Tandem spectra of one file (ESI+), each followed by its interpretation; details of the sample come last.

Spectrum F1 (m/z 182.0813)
mz:94.0656 ab:999 [C6H8N+]
mz:182.0812 ab:359 [C9H12NO3+ precursor]
mz:122.0603 ab:165 [C7H8NO+]
mz:136.0759 ab:79 [C8H10NO+]
mz:55.0186 ab:51 [C3H3O+]
mz:139.9822 ab:43
mz:116.9666 ab:34
mz:108.0812 ab:25
mz:154.0865 ab:20
mz:176.9804 ab:18
Annotation: Ion C9H12NO3+, likely [M+H]+ of C9H11NO3; structure open. Eluted at 4.9 min.
Structure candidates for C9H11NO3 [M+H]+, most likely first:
3-(5-formyl-4-methyl-1H-pyrrol-3-yl)propanoic acid, Cc1c(CCC(=O)O)c[nH]c1C=O (0.14)
3-(2-formyl-4-methyl-1H-pyrrol-3-yl)propanoic acid, Cc1c[nH]c(C=O)c1CCC(=O)O (0.14)
something else (0.72)

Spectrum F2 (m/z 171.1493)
mz:89.0715 ab:999 [C3H9N2O+]
mz:171.1493 ab:932 [C9H19N2O+ precursor]
mz:72.0450 ab:805 [C3H6NO+]
mz:83.0861 ab:296 [C6H11+]
mz:55.0549 ab:95 [C4H7+]
mz:86.0969 ab:37
mz:141.9705 ab:28
mz:148.9769 ab:23
mz:132.9778 ab:19
mz:69.0707 ab:16
mz:62.9335 ab:14
Annotation: Ion C9H19N2O+, likely [M+H]+ of C9H18N2O; structure open. Eluted at 4.8 min.
Structure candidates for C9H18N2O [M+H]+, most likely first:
3-Cyclohexyl-1,1-dimethylurea, CN(C)C(=O)NC1CCCCC1 (0.28)
something else (0.72)

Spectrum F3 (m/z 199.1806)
mz:74.0970 ab:999 [C4H12N+]
mz:100.0761 ab:301 [C5H10NO+]
mz:199.1806 ab:218 [C11H23N2O+ precursor]
mz:194.9435 ab:155
mz:83.0859 ab:65 [C6H11+]
mz:72.0449 ab:60 [C3H6NO+]
mz:193.9473 ab:53
mz:55.0548 ab:26
mz:69.0702 ab:20
mz:161.9040 ab:15
Annotation: Ion C11H23N2O+, likely [M+H]+ of C11H22N2O; structure open. Eluted at 4.5 min.
Structure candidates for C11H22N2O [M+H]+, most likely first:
3-cyclohexyl-1,1-diethylurea, CCN(CC)C(=O)NC1CCCCC1 (0.20)
something else (0.80)

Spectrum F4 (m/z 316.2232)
mz:86.0969 ab:999 [C5H12N+]
mz:157.1337 ab:408 [C8H17N2O+]
mz:203.1390 ab:146 [C9H19N2O3+]
mz:132.1023 ab:142 [C6H14NO2+]
mz:185.1288 ab:139 [C9H17N2O2+]
Annotation: Ion C15H30N3O4+, likely [M+H]+ of C15H29N3O4; structure open. Eluted at 4.2 min.
Structure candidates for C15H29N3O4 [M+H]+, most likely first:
Leu-Ala-Leu, CC(C)CC(N)C(=O)NC(C)C(=O)NC(CC(C)C)C(=O)O (0.13)
something else (0.87)

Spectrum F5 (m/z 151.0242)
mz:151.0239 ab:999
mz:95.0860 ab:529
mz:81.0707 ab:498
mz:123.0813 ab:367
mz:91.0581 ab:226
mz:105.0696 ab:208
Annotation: No annotation. Eluted at 4.8 min.

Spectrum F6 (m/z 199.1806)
mz:74.0970 ab:999 [C4H12N+]
mz:100.0760 ab:312 [C5H10NO+]
mz:199.1803 ab:190 [C11H23N2O+ precursor]
mz:194.9436 ab:127
mz:83.0862 ab:71 [C6H11+]
mz:72.0449 ab:59 [C3H6NO+]
mz:55.0548 ab:36
mz:193.9471 ab:33
mz:69.0705 ab:28
mz:117.1024 ab:25
mz:86.0970 ab:24
mz:126.0818 ab:16
mz:106.0210 ab:14
Annotation: Ion C11H23N2O+, likely [M+H]+ of C11H22N2O; structure open. Eluted at 4.8 min.
Structure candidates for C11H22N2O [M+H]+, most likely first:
3-cyclohexyl-1,1-diethylurea, CCN(CC)C(=O)NC1CCCCC1 (0.20)
something else (0.80)

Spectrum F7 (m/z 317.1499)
mz:162.0549 ab:999 [C9H8NO2+]
mz:138.0914 ab:818 [C8H12NO+]
mz:216.8481 ab:396
mz:155.0938 ab:330
mz:156.1022 ab:213 [C8H14NO2+]
mz:271.1437 ab:162
mz:140.0706 ab:157 [C7H10NO2+]
mz:229.1343 ab:143 [C14H17N2O+]
mz:317.1494 ab:101 [C17H21N2O4+ precursor]
mz:303.3357 ab:96
mz:154.0854 ab:79
mz:299.1387 ab:77
mz:265.7107 ab:59
mz:152.0708 ab:57 [C8H10NO2+]
Annotation: The ion is C17H21N2O4+. Eluted at 4.5 min.

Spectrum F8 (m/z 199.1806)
mz:74.0970 ab:999 [C4H12N+]
mz:100.0761 ab:309 [C5H10NO+]
mz:199.1806 ab:234 [C11H23N2O+ precursor]
mz:194.9440 ab:192
mz:83.0863 ab:95 [C6H11+]
mz:72.0451 ab:63 [C3H6NO+]
mz:193.9477 ab:44
mz:69.0705 ab:40 [C5H9+]
mz:117.1023 ab:30
mz:86.0970 ab:25
mz:55.0549 ab:24
mz:176.9324 ab:22
mz:174.2206 ab:15
mz:139.1128 ab:14
Annotation: Ion C11H23N2O+, likely [M+H]+ of C11H22N2O; structure open. Eluted at 4.4 min.
Structure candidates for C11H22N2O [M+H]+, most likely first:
3-cyclohexyl-1,1-diethylurea, CCN(CC)C(=O)NC1CCCCC1 (0.20)
something else (0.80)

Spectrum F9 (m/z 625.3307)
mz:110.0716 ab:999 [C5H8N3+]
mz:86.0970 ab:708 [C5H12N+]
mz:195.0878 ab:403
mz:269.1606 ab:287
mz:167.0929 ab:252 [C7H11N4O+]
mz:326.1819 ab:208 [C13H28NO8+]
mz:625.3300 ab:147 [C27H45N8O9+ precursor]
mz:159.0767 ab:115 [C6H11N2O3+]
mz:178.0612 ab:114 [C8H8N3O2+]
mz:187.0712 ab:90 [C7H11N2O4+]
mz:494.2363 ab:89 [C21H32N7O7+]
mz:291.1458 ab:88 [C14H19N4O3+]
mz:466.2399 ab:83
mz:279.1093 ab:69 [C12H15N4O4+]
Annotation: Ion C27H45N8O9+, likely [M+H]+ of C27H44N8O9; structure open. Likely class: Polypeptides. Eluted at 4.8 min.

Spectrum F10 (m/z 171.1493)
mz:89.0714 ab:999 [C3H9N2O+]
mz:171.1492 ab:933 [C9H19N2O+ precursor]
mz:72.0450 ab:901 [C3H6NO+]
mz:83.0861 ab:251 [C6H11+]
mz:55.0548 ab:99 [C4H7+]
mz:148.9773 ab:17
Annotation: Ion C9H19N2O+, likely [M+H]+ of C9H18N2O; structure open. Eluted at 4.4 min.
Structure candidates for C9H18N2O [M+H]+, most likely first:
3-Cyclohexyl-1,1-dimethylurea, CN(C)C(=O)NC1CCCCC1 (0.28)
something else (0.72)

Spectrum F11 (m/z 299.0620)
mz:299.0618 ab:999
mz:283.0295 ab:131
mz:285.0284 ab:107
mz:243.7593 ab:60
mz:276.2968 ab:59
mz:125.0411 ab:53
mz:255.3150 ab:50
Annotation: Unknown. Eluted at 4.2 min.

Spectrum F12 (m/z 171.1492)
mz:89.0715 ab:999 [C3H9N2O+]
mz:72.0450 ab:948 [C3H6NO+]
mz:171.1493 ab:868 [C9H19N2O+ precursor]
mz:86.0970 ab:664 [C5H12N+]
mz:83.0860 ab:260 [C6H11+]
mz:143.1180 ab:132 [C7H15N2O+]
mz:55.0549 ab:98 [C4H7+]
mz:75.0560 ab:95 [C2H7N2O+]
mz:69.0704 ab:67 [C5H9+]
mz:141.9705 ab:28
mz:148.9768 ab:23
mz:115.0400 ab:15
mz:55.0112 ab:14
Annotation: Ion C9H19N2O+, likely [M+H]+ of C9H18N2O; structure open. Eluted at 4.7 min.

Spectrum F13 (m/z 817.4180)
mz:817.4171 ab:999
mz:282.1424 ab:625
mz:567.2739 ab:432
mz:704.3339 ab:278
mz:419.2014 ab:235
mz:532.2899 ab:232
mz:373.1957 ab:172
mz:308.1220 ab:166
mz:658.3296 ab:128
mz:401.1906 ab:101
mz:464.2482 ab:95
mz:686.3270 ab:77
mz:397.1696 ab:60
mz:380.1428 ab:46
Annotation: Unknown. Eluted at 4.7 min.

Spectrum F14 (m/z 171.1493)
mz:89.0715 ab:999 [C3H9N2O+]
mz:171.1494 ab:822 [C9H19N2O+ precursor]
mz:72.0450 ab:799 [C3H6NO+]
mz:83.0861 ab:228 [C6H11+]
mz:55.0550 ab:86 [C4H7+]
mz:86.0969 ab:69 [C5H12N+]
mz:148.9773 ab:31
mz:143.1196 ab:19
mz:60.9877 ab:15
mz:69.0703 ab:15
mz:85.0838 ab:13
mz:152.0968 ab:12
Annotation: Ion C9H19N2O+, likely [M+H]+ of C9H18N2O; structure open. Eluted at 4.6 min.
Structure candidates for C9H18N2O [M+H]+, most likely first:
3-Cyclohexyl-1,1-dimethylurea, CN(C)C(=O)NC1CCCCC1 (0.28)
something else (0.72)

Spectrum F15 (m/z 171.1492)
mz:89.0715 ab:999 [C3H9N2O+]
mz:72.0450 ab:872 [C3H6NO+]
mz:171.1493 ab:844 [C9H19N2O+ precursor]
mz:83.0861 ab:243 [C6H11+]
mz:55.0550 ab:94 [C4H7+]
mz:165.9875 ab:28
mz:148.9776 ab:26
mz:98.0609 ab:18
Annotation: Ion C9H19N2O+, likely [M+H]+ of C9H18N2O; structure open. Eluted at 4.5 min.
Structure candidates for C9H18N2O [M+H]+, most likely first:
3-Cyclohexyl-1,1-dimethylurea, CN(C)C(=O)NC1CCCCC1 (0.28)
something else (0.72)

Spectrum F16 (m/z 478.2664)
mz:166.0865 ab:999 [C9H12NO2+]
mz:157.1335 ab:836 [C8H17N2O+]
mz:86.0970 ab:827 [C5H12N+]
mz:242.1496 ab:655 [C11H20N3O3+]
mz:185.1287 ab:627 [C9H17N2O2+]
mz:120.0810 ab:565 [C8H10N+]
mz:101.0713 ab:266 [C4H9N2O+]
mz:129.0661 ab:164 [C5H9N2O2+]
mz:70.0658 ab:131 [C4H8N+]
mz:285.1926 ab:104 [C13H25N4O3+]
mz:211.1448 ab:94 [C11H19N2O2+]
mz:171.1127 ab:89 [C8H15N2O2+]
mz:237.1240 ab:77 [C12H17N2O3+]
mz:181.0975 ab:69 [C9H13N2O2+]
Annotation: Ion C23H36N5O6+, likely [M+H]+ of C23H35N5O6; structure open. Eluted at 4.8 min.
Structure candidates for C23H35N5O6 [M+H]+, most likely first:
CC(C)CC(NC(=O)C(C)N)C(=O)NCC(=O)NC(C)C(=O)NC(Cc1ccccc1)C(=O)O (in silico) (0.17)
something else (0.83)

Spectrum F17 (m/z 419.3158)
mz:71.0861 ab:999 [C5H11+]
mz:149.0233 ab:855 [C8H5O3+]
mz:57.0705 ab:459 [C4H9+]
mz:85.1018 ab:436 [C6H13+]
mz:70.0659 ab:172
mz:86.0969 ab:147
mz:215.9634 ab:60
mz:201.0910 ab:59 [C13H13O2+]
mz:243.8298 ab:56
Annotation: C26H43O4+ fits the precursor and fragments; [M+H]+ of C26H42O4. Structure not assigned. Eluted at 4.5 min.

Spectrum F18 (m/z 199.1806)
mz:74.0970 ab:999 [C4H12N+]
mz:199.1805 ab:289 [C11H23N2O+ precursor]
mz:100.0761 ab:278 [C5H10NO+]
mz:194.9434 ab:133
mz:72.0450 ab:76 [C3H6NO+]
mz:83.0861 ab:72 [C6H11+]
mz:193.9478 ab:51
mz:55.0550 ab:22
mz:117.1023 ab:21
mz:66.9420 ab:14
Annotation: Ion C11H23N2O+, likely [M+H]+ of C11H22N2O; structure open. Eluted at 4.6 min.
Structure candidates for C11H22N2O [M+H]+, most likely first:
3-cyclohexyl-1,1-diethylurea, CCN(CC)C(=O)NC1CCCCC1 (0.20)
something else (0.80)

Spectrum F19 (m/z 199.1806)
mz:74.0971 ab:999 [C4H12N+]
mz:100.0762 ab:327 [C5H10NO+]
mz:199.1807 ab:276 [C11H23N2O+ precursor]
mz:194.9437 ab:141
mz:83.0862 ab:80 [C6H11+]
mz:72.0451 ab:74 [C3H6NO+]
mz:69.0705 ab:42 [C5H9+]
mz:193.9474 ab:42
mz:55.0552 ab:31
mz:117.1025 ab:28
mz:143.0892 ab:19
mz:57.0709 ab:16
Annotation: Ion C11H23N2O+, likely [M+H]+ of C11H22N2O; structure open. Eluted at 4.3 min.
Structure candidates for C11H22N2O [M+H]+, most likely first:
3-cyclohexyl-1,1-diethylurea, CCN(CC)C(=O)NC1CCCCC1 (0.20)
something else (0.80)

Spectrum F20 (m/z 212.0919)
mz:152.0706 ab:999 [C8H10NO2+]
mz:194.0811 ab:475 [C10H12NO3+]
mz:212.0922 ab:254 [C10H14NO4+ precursor]
mz:134.0601 ab:64 [C8H8NO+]
mz:190.9858 ab:57
mz:122.0964 ab:47 [C8H12N+]
mz:148.0756 ab:40
mz:166.0862 ab:30
mz:192.9650 ab:24
mz:120.0813 ab:23
mz:172.9729 ab:19
Annotation: Ion C10H14NO4+, likely [M+H]+ of C10H13NO4; structure open. Eluted at 4.2 min.
Structure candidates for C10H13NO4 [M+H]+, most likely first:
CC(=O)OCc1c(CO)cnc(C)c1O (0.08)
CC(=O)OCc1cnc(C)c(O)c1CO (in silico) (0.03)
something else (0.89)

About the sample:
Species: Trichormus variabilis ATCC 29413
Instrument: Q Exactive HF
Study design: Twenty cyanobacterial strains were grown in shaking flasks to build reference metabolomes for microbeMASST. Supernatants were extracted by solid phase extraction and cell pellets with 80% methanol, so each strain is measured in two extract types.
Preparation in this study: Shaking flask cultures centrifuged; supernatant extracted by SPE, cell pellet extracted with 80% methanol; Q Exactive HF non-targeted LC-MS/MS.
Material: culture supernatant
Setting: shaking flask culture
Extract: solid phase extraction
Dataset: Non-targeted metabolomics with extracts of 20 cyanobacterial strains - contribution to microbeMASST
Tags: Cyanobacteria, Non-targeted metabolomics
Accession: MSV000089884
